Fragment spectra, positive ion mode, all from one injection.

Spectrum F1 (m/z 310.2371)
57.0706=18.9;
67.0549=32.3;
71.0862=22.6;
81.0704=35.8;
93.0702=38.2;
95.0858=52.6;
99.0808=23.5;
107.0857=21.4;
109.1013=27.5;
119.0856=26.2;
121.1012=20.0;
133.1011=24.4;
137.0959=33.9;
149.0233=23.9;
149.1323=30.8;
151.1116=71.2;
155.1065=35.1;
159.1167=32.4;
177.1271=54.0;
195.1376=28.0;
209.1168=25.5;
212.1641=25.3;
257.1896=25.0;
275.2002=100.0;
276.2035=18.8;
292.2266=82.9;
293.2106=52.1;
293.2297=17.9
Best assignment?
Ion formula C18H32NO3+; adduct and structure open. Estimated probability 1.00. Observed at 4.5 min.
Peak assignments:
57.0706: C4H9+
67.0549: C5H7+
71.0862: C5H11+
81.0704: C6H9+
93.0702: C7H9+
95.0858: C7H11+
99.0808: C6H11O+
107.0857: C8H11+
109.1013: C8H13+
119.0856: C9H11+
121.1012: C9H13+
133.1011: C10H13+
137.0959: C9H13O+
149.1323: C11H17+
151.1116: C10H15O+
155.1065: C9H15O2+
159.1167: C12H15+
177.1271: C12H17O+
195.1376: C12H19O2+
209.1168: C12H17O3+
212.1641: C12H22NO2+ (loss of C6H10O)
257.1896: C18H25O+ (loss of 2 H2O + NH3)
275.2002: C18H27O2+ (loss of H2O + NH3)
292.2266: C18H30NO2+ (loss of H2O)
293.2106: C18H29O3+ (loss of NH3)

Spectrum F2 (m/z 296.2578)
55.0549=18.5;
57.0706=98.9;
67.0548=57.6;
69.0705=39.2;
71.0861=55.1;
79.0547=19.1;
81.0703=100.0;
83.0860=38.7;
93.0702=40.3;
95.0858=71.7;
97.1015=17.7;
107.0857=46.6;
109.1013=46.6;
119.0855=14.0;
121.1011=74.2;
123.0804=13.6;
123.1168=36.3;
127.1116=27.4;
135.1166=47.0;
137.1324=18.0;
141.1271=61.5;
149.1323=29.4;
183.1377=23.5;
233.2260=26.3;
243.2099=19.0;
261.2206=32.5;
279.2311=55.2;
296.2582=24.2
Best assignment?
Ion formula C18H34NO2+; adduct and structure open. Estimated probability 1.00. Observed at 4.7 min.
Peak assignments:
55.0549: C4H7+
57.0706: C4H9+
67.0548: C5H7+
69.0705: C5H9+
71.0861: C5H11+
79.0547: C6H7+
81.0703: C6H9+
83.0860: C6H11+
93.0702: C7H9+
95.0858: C7H11+
97.1015: C7H13+
107.0857: C8H11+
109.1013: C8H13+
119.0855: C9H11+
121.1011: C9H13+
123.0804: C8H11O+
123.1168: C9H15+
127.1116: C8H15O+
135.1166: C10H15+
137.1324: C10H17+
141.1271: C9H17O+
149.1323: C11H17+
183.1377: C11H19O2+
233.2260: C17H29+ (loss of CH5NO2)
296.2582: C18H34NO2+ precursor

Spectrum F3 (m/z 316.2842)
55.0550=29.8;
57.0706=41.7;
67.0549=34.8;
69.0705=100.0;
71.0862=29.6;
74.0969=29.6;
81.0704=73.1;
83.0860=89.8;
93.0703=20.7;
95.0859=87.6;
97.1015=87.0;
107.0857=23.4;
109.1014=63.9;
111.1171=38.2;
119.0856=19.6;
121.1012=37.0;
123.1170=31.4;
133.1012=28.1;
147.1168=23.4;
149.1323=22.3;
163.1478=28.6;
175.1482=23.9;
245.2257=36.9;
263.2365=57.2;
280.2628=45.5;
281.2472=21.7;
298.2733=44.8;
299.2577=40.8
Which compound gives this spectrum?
Ion formula C18H38NO3+; adduct and structure open. Estimated probability 1.00. Observed at 4.4 min.
Peak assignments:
55.0550: C4H7+
57.0706: C4H9+
67.0549: C5H7+
69.0705: C5H9+
71.0862: C5H11+
81.0704: C6H9+
83.0860: C6H11+
93.0703: C7H9+
95.0859: C7H11+
97.1015: C7H13+
107.0857: C8H11+
109.1014: C8H13+
111.1171: C8H15+
119.0856: C9H11+
121.1012: C9H13+
123.1170: C9H15+
133.1012: C10H13+
147.1168: C11H15+
149.1323: C11H17+
163.1478: C12H19+
263.2365: C18H31O+ (loss of 2 H2O + NH3)
281.2472: C18H33O2+ (loss of H2O + NH3)
299.2577: C18H35O3+ (loss of NH3)

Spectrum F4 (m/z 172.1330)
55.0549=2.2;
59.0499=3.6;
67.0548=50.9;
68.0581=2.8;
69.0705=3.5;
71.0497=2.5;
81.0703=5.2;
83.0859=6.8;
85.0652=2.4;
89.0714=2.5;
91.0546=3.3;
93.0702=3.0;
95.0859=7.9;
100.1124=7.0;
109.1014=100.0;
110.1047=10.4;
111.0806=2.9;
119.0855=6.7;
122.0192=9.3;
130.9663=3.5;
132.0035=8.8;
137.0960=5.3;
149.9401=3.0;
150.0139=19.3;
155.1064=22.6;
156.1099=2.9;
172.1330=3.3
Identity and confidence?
C9H18NO2+; most likely C9H14O2 as [M+NH4]+. No structure assigned. Estimated probability 0.95. Observed at 4.5 min.
Peak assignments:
67.0548: C5H7+
81.0703: C6H9+ (loss of C3H9NO2)
83.0859: C6H11+ (loss of C3H7NO2)
95.0859: C7H11+ (loss of C2H7NO2)
109.1014: C8H13+ (loss of CH5NO2)
119.0855: C9H11+ (loss of 2 H2O + NH3)
137.0960: C9H13O+ (loss of H2O + NH3)
155.1064: C9H15O2+ (loss of NH3)
172.1330: C9H18NO2+ precursor

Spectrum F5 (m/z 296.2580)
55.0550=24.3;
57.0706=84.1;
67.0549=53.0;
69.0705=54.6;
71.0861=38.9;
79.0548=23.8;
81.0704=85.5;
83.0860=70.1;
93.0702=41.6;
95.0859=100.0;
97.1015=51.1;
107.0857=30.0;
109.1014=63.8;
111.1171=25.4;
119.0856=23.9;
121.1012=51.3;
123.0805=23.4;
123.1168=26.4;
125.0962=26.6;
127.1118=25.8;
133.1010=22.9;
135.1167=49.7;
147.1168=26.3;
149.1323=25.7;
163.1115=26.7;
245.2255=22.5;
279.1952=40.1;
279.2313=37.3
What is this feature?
Ion formula C18H34NO2+; adduct and structure open. Estimated probability 1.00. Observed at 4.5 min.
Peak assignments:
55.0550: C4H7+
57.0706: C4H9+
67.0549: C5H7+
69.0705: C5H9+
71.0861: C5H11+
79.0548: C6H7+
81.0704: C6H9+
83.0860: C6H11+
93.0702: C7H9+
95.0859: C7H11+
97.1015: C7H13+
107.0857: C8H11+
109.1014: C8H13+
111.1171: C8H15+
119.0856: C9H11+
121.1012: C9H13+
123.0805: C8H11O+
123.1168: C9H15+
125.0962: C8H13O+
127.1118: C8H15O+
133.1010: C10H13+
135.1167: C10H15+
147.1168: C11H15+
149.1323: C11H17+
279.2313: C18H31O2+ (loss of NH3)

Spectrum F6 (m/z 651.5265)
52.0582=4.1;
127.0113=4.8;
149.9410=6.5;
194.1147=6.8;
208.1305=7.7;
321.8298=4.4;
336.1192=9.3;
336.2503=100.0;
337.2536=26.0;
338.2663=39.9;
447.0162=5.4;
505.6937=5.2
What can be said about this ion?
Unknown. Observed at 4.7 min.

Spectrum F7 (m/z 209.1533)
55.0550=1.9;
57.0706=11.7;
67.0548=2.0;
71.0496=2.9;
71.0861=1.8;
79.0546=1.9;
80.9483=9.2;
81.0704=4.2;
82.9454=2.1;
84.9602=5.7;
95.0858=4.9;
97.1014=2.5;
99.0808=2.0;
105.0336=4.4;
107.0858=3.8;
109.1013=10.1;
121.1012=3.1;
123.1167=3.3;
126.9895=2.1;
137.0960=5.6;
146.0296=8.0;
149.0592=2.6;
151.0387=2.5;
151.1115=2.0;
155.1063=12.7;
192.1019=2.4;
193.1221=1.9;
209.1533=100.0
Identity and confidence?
Ion formula C13H21O2+; adduct and structure open. Estimated probability 1.00. Observed at 4.9 min.
Chance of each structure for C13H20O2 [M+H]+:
0.25 CC(=O)C=CC12OC1(C)CCCC2(C)C
0.06 CC1CC2OC23C(C)(C)CC=CC3(C)O1
0.69 something else
Peak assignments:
55.0550: C4H7+
57.0706: C4H9+
67.0548: C5H7+
71.0496: C4H7O+
71.0861: C5H11+
79.0546: C6H7+
81.0704: C6H9+
95.0858: C7H11+
97.1014: C7H13+
99.0808: C6H11O+
105.0336: C7H5O+
107.0858: C8H11+
109.1013: C8H13+
121.1012: C9H13+ (loss of C4H8O2)
123.1167: C9H15+ (loss of C4H6O2)
137.0960: C9H13O+ (loss of C4H8O)
151.1115: C10H15O+ (loss of C3H6O)
155.1063: C9H15O2+ (loss of C4H6)
193.1221: C12H17O2+ (loss of CH4)
209.1533: C13H21O2+ precursor

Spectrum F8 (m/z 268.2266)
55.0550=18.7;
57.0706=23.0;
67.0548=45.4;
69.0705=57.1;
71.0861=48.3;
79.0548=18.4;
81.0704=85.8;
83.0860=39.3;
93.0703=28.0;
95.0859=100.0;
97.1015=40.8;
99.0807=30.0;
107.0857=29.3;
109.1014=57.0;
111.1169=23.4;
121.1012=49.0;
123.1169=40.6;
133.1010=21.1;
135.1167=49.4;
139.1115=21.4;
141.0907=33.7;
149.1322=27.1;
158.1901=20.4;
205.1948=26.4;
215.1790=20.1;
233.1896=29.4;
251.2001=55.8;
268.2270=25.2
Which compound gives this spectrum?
Ion formula C16H30NO2+; adduct and structure open. Estimated probability 0.98. Observed at 4.9 min.
Peak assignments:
55.0550: C4H7+
57.0706: C4H9+
67.0548: C5H7+
69.0705: C5H9+
71.0861: C5H11+
79.0548: C6H7+
81.0704: C6H9+
83.0860: C6H11+
93.0703: C7H9+
95.0859: C7H11+
97.1015: C7H13+
99.0807: C6H11O+
107.0857: C8H11+
109.1014: C8H13+
111.1169: C8H15+
121.1012: C9H13+
123.1169: C9H15+
133.1010: C10H13+
135.1167: C10H15+
139.1115: C9H15O+
141.0907: C8H13O2+
149.1322: C11H17+
158.1901: C10H24N+
205.1948: C15H25+ (loss of CH5NO2)
215.1790: C16H23+ (loss of 2 H2O + NH3)
233.1896: C16H25O+ (loss of H2O + NH3)
251.2001: C16H27O2+ (loss of NH3)
268.2270: C16H30NO2+ precursor

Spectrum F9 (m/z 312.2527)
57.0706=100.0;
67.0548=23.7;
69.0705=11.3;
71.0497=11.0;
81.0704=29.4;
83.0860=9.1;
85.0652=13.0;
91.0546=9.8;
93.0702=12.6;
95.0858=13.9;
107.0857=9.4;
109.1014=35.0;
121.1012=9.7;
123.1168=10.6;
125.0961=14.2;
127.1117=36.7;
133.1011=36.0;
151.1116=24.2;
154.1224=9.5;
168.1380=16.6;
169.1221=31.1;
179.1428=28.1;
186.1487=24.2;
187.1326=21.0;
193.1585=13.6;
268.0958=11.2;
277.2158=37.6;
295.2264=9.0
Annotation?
Ion formula C18H34NO3+; adduct and structure open. Estimated probability 1.00. Observed at 5.1 min.
Peak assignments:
57.0706: C4H9+
67.0548: C5H7+
69.0705: C5H9+
71.0497: C4H7O+
81.0704: C6H9+
83.0860: C6H11+
85.0652: C5H9O+
91.0546: C7H7+
93.0702: C7H9+
95.0858: C7H11+
107.0857: C8H11+
109.1014: C8H13+
121.1012: C9H13+
123.1168: C9H15+
125.0961: C8H13O+
127.1117: C8H15O+
133.1011: C10H13+
151.1116: C10H15O+
154.1224: C9H16NO+
168.1380: C10H18NO+
169.1221: C10H17O2+
179.1428: C12H19O+
186.1487: C10H20NO2+
187.1326: C10H19O3+
193.1585: C13H21O+
277.2158: C18H29O2+ (loss of H2O + NH3)
295.2264: C18H31O3+ (loss of NH3)

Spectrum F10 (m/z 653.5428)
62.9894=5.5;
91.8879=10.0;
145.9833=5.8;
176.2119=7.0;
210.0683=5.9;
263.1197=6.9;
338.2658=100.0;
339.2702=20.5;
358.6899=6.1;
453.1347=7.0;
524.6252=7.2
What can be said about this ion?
No annotation. Observed at 4.6 min.

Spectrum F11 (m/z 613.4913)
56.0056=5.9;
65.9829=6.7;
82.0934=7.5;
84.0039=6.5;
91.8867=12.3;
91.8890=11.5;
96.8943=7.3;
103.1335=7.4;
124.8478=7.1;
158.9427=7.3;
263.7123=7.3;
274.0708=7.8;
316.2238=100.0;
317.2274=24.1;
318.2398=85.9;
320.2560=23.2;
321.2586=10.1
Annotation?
No annotation. Observed at 5.2 min.

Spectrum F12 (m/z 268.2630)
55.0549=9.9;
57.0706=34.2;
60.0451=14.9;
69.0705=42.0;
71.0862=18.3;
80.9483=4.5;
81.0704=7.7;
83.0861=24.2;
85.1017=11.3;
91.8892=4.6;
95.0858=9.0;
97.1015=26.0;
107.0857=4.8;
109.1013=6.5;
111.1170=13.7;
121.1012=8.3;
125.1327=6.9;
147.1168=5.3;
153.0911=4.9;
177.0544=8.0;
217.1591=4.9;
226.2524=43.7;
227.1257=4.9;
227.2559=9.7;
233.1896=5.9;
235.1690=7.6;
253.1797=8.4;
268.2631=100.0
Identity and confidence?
Ion formula C17H34NO+; adduct and structure open. Estimated probability 1.00. Observed at 4.4 min.
Chance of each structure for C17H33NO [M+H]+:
0.10 N-[(E)-pentadec-2-enyl]acetamide, CCCCCCCCCCCCC=CCNC(C)=O
0.90 something else
Peak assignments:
55.0549: C4H7+
57.0706: C4H9+
60.0451: C2H6NO+
69.0705: C5H9+
71.0862: C5H11+
81.0704: C6H9+
83.0861: C6H11+
85.1017: C6H13+
95.0858: C7H11+
97.1015: C7H13+
107.0857: C8H11+
109.1013: C8H13+
111.1170: C8H15+
121.1012: C9H13+
125.1327: C9H17+
147.1168: C11H15+
226.2524: C15H32N+ (loss of C2H2O)
268.2631: C17H34NO+ precursor

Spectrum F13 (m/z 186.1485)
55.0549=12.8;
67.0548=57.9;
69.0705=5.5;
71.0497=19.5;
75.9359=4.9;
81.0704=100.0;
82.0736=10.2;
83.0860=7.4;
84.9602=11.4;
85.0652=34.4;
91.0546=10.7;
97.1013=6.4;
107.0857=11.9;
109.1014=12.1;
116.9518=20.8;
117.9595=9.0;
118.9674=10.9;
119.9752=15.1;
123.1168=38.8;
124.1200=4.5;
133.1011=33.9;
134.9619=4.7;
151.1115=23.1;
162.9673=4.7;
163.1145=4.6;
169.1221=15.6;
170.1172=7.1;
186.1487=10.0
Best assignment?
Ion formula C10H20NO2+; adduct and structure open. Estimated probability 1.00. Observed at 5.2 min.
Peak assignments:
55.0549: C4H7+
67.0548: C5H7+
69.0705: C5H9+
71.0497: C4H7O+
81.0704: C6H9+
83.0860: C6H11+
85.0652: C5H9O+
91.0546: C7H7+ (loss of C3H13NO2)
97.1013: C7H13+ (loss of C3H7NO2)
107.0857: C8H11+ (loss of C2H9NO2)
109.1014: C8H13+ (loss of C2H7NO2)
123.1168: C9H15+ (loss of CH5NO2)
133.1011: C10H13+ (loss of 2 H2O + NH3)
151.1115: C10H15O+ (loss of H2O + NH3)
169.1221: C10H17O2+ (loss of NH3)
170.1172: C9H16NO2+ (loss of CH4)
186.1487: C10H20NO2+ precursor

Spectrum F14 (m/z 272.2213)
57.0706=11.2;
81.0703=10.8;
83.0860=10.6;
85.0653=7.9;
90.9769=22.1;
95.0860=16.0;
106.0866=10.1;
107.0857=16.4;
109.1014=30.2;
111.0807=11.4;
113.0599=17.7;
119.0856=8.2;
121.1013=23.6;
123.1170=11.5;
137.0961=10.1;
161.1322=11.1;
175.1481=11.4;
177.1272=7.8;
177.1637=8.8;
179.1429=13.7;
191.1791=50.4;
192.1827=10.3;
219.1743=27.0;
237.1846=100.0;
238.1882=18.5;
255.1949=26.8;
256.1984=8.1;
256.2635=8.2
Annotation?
Ion formula C15H30NO3+; adduct and structure open. Estimated probability 1.00. Observed at 4.5 min.
Peak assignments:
57.0706: C4H9+
81.0703: C6H9+
83.0860: C6H11+
85.0653: C5H9O+
95.0860: C7H11+
107.0857: C8H11+
109.1014: C8H13+
111.0807: C7H11O+
113.0599: C6H9O2+
119.0856: C9H11+
121.1013: C9H13+
123.1170: C9H15+
137.0961: C9H13O+
161.1322: C12H17+
175.1481: C13H19+ (loss of C2H11NO3)
177.1272: C12H17O+ (loss of C3H13NO2)
177.1637: C13H21+ (loss of C2H9NO3)
179.1429: C12H19O+ (loss of C3H11NO2)
191.1791: C14H23+ (loss of CH7NO3)
219.1743: C15H23O+ (loss of 2 H2O + NH3)
237.1846: C15H25O2+ (loss of H2O + NH3)
255.1949: C15H27O3+ (loss of NH3)

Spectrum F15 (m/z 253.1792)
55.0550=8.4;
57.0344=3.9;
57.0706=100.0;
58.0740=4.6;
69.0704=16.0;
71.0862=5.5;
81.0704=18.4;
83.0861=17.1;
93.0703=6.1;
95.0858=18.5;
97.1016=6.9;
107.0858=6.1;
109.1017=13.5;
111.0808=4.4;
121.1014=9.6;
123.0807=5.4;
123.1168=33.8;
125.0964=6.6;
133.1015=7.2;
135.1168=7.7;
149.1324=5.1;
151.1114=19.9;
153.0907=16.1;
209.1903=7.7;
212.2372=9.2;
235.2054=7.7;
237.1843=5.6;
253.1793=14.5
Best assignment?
Ion formula C15H25O3+; adduct and structure open. Estimated probability 1.00. Observed at 5.2 min.
Peak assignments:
55.0550: C4H7+
57.0706: C4H9+
69.0704: C5H9+
71.0862: C5H11+
81.0704: C6H9+
83.0861: C6H11+
93.0703: C7H9+
95.0858: C7H11+
97.1016: C7H13+
107.0858: C8H11+
109.1017: C8H13+
111.0808: C7H11O+
121.1014: C9H13+
123.0807: C8H11O+
123.1168: C9H15+
125.0964: C8H13O+
133.1015: C10H13+
135.1168: C10H15+
149.1324: C11H17+
151.1114: C10H15O+
153.0907: C9H13O2+
209.1903: C14H25O+ (loss of CO2)
253.1793: C15H25O3+ precursor

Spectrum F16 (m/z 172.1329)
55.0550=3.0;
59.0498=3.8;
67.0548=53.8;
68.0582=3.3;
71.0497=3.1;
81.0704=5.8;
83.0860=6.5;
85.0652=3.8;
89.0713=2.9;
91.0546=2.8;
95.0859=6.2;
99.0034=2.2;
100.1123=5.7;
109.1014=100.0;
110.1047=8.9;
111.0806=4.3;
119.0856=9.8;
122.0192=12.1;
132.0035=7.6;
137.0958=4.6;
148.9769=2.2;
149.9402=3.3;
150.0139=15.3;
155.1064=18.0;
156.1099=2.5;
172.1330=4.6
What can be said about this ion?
C9H18NO2+; most likely C9H14O2 as [M+NH4]+. No structure assigned. Estimated probability 0.95. Observed at 4.9 min.
Peak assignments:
67.0548: C5H7+
81.0704: C6H9+ (loss of C3H9NO2)
83.0860: C6H11+ (loss of C3H7NO2)
95.0859: C7H11+ (loss of C2H7NO2)
109.1014: C8H13+ (loss of CH5NO2)
111.0806: C7H11O+ (loss of C2H7NO)
119.0856: C9H11+ (loss of 2 H2O + NH3)
137.0958: C9H13O+ (loss of H2O + NH3)
155.1064: C9H15O2+ (loss of NH3)
172.1330: C9H18NO2+ precursor

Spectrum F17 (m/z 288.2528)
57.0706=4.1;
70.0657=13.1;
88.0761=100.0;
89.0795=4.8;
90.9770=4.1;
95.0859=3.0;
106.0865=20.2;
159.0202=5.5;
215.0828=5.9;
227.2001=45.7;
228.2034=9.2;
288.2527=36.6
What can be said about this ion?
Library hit: Lauryl diethanolamide; C16H33NO3; [M+H]+; CCCCCCCCCCCC(=O)N(CCO)CCO. The spectrum does not place double bonds or branches. Observed at 4.4 min.
Peak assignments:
57.0706: C4H9+
70.0657: C4H8N+
88.0761: C4H10NO+
95.0859: C7H11+
106.0865: C4H12NO2+
227.2001: C14H27O2+ (loss of C2H7NO)
288.2527: C16H34NO3+ precursor

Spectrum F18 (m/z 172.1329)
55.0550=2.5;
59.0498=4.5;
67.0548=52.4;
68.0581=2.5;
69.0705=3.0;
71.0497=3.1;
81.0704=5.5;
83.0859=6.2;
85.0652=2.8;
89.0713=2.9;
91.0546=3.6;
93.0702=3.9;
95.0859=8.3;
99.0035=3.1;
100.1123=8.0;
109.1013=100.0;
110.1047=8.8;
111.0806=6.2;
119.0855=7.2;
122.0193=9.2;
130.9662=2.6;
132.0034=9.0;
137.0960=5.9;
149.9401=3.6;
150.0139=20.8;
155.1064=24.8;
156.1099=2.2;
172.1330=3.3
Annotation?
Ion formula C9H18NO2+; adduct and structure open. Estimated probability 1.00. Observed at 4.7 min.
Peak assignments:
59.0498: C3H7O+
67.0548: C5H7+
81.0704: C6H9+ (loss of C3H9NO2)
83.0859: C6H11+ (loss of C3H7NO2)
95.0859: C7H11+ (loss of C2H7NO2)
109.1013: C8H13+ (loss of CH5NO2)
111.0806: C7H11O+ (loss of C2H7NO)
119.0855: C9H11+ (loss of 2 H2O + NH3)
137.0960: C9H13O+ (loss of H2O + NH3)
155.1064: C9H15O2+ (loss of NH3)
172.1330: C9H18NO2+ precursor

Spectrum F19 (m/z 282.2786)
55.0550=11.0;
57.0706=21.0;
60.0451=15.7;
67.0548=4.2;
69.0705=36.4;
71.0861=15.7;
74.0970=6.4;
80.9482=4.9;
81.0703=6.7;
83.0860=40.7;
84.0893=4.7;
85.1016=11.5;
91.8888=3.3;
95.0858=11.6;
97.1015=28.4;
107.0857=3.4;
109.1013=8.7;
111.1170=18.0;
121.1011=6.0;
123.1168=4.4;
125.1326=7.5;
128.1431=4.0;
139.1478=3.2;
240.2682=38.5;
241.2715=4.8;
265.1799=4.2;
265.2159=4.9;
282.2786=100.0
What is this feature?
Ion formula C18H36NO+; adduct and structure open. Estimated probability 1.00. Observed at 4.7 min.
Chance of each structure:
0.26 N-[(E)-hexadec-2-enyl]acetamide, CCCCCCCCCCCCCC=CCNC(C)=O as [M+H]+
0.08 N-[(2S,3R)-3-hydroxyhexadecan-2-yl]acetamide, CCCCCCCCCCCCCC(O)C(C)NC(C)=O as [M+H-H2O]+
0.66 something else
Peak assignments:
55.0550: C4H7+
57.0706: C4H9+
60.0451: C2H6NO+
67.0548: C5H7+
69.0705: C5H9+
71.0861: C5H11+
74.0970: C4H12N+
81.0703: C6H9+
83.0860: C6H11+
85.1016: C6H13+
95.0858: C7H11+
97.1015: C7H13+
107.0857: C8H11+
109.1013: C8H13+
111.1170: C8H15+
121.1011: C9H13+
123.1168: C9H15+
125.1326: C9H17+
128.1431: C8H18N+
139.1478: C10H19+
240.2682: C16H34N+ (loss of C2H2O)
282.2786: C18H36NO+ precursor

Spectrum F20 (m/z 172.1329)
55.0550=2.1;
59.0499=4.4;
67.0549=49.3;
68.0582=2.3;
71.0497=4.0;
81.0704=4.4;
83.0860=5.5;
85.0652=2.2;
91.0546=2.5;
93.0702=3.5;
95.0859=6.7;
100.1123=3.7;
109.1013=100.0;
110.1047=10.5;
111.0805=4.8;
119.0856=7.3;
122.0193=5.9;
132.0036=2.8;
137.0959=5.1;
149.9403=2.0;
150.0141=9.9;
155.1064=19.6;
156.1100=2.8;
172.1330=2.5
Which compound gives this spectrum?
C9H18NO2+; most likely C9H14O2 as [M+NH4]+. No structure assigned. Estimated probability 0.95. Observed at 5.1 min.
Peak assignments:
59.0499: C3H7O+
67.0549: C5H7+
71.0497: C4H7O+
81.0704: C6H9+ (loss of C3H9NO2)
83.0860: C6H11+ (loss of C3H7NO2)
95.0859: C7H11+ (loss of C2H7NO2)
109.1013: C8H13+ (loss of CH5NO2)
111.0805: C7H11O+ (loss of C2H7NO)
119.0856: C9H11+ (loss of 2 H2O + NH3)
137.0959: C9H13O+ (loss of H2O + NH3)
155.1064: C9H15O2+ (loss of NH3)
172.1330: C9H18NO2+ precursor

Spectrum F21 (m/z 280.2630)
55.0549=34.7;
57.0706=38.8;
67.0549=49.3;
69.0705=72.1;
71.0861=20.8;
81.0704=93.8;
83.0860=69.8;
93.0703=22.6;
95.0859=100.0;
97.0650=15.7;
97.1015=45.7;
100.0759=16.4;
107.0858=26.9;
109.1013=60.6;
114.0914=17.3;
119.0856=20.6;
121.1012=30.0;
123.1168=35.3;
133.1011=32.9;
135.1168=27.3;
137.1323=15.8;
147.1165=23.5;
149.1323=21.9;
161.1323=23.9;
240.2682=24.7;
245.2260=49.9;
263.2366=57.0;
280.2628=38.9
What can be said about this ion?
Ion formula C18H34NO+; adduct and structure open. Estimated probability 1.00. Observed at 5.0 min.
Peak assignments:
55.0549: C4H7+
57.0706: C4H9+
67.0549: C5H7+
69.0705: C5H9+
71.0861: C5H11+
81.0704: C6H9+
83.0860: C6H11+
93.0703: C7H9+
95.0859: C7H11+
97.0650: C6H9O+
97.1015: C7H13+
100.0759: C5H10NO+
107.0858: C8H11+
109.1013: C8H13+
114.0914: C6H12NO+
119.0856: C9H11+
121.1012: C9H13+
123.1168: C9H15+
133.1011: C10H13+
135.1168: C10H15+
137.1323: C10H17+
147.1165: C11H15+
149.1323: C11H17+
245.2260: C18H29+ (loss of H2O + NH3)
263.2366: C18H31O+ (loss of NH3)
280.2628: C18H34NO+ precursor

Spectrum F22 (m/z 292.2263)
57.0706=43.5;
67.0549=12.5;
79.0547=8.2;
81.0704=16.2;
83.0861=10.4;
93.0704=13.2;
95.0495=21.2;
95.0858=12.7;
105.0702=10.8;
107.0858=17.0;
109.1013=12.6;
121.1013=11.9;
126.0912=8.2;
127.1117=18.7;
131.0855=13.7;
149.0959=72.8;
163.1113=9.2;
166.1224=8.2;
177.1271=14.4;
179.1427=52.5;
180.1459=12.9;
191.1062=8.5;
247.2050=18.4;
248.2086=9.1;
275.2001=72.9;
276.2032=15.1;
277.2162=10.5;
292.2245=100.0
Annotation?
Unassigned. Observed at 4.9 min.

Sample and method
Instrument: Q Exactive
Study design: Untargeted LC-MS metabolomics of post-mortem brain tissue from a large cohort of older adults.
Run type: standard
Material: standard mix
Dataset: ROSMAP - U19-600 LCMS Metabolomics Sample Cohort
Keywords: brain
